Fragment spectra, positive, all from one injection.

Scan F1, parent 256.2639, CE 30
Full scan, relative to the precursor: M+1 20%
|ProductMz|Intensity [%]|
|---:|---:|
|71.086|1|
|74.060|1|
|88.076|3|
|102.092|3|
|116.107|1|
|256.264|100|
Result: Fragment formulas: 116.107 C6H14NO+, 102.092 C5H12NO+, 88.076 C4H10NO+. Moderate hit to Palmitamide, CCCCCCCCCCCCCCCC(N)=O; C16H33NO as [M+H]+. The formula is firmer than the structure. The spectrum does not place double bonds or branches. RT = 2.3 min

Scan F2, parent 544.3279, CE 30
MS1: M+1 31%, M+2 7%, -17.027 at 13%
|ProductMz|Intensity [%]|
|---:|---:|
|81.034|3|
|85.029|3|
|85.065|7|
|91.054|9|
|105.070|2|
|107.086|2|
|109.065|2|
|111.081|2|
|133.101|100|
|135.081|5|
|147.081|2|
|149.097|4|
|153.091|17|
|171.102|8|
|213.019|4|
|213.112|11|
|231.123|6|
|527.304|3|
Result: Peaks explained: 213.112 C11H17O4+, 171.102 C9H15O3+, 153.091 C9H13O2+, 133.101 C10H13+, 91.054 C7H7+, 85.065 C5H9O+. Ion C31H46NO7+, likely [M+NH4]+ of C31H42O7; structure open. Estimated probability 0.95. RT = 2.3 min

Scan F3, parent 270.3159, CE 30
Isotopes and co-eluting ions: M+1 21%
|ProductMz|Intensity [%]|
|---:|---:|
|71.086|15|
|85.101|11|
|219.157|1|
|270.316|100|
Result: Fragment formulas: 85.101 C6H13+, 71.086 C5H11+. Composition C18H40N+; not identified further. Estimated probability 1.00. RT = 2.4 min

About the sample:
Sample origin: Arabidopsis thaliana
Instrument: Thermo Q Exactive HF hybrid Orbitrap
Sample: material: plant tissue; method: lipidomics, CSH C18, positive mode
Project: Arabidopsis Nit1 knockout metabolomics
Repository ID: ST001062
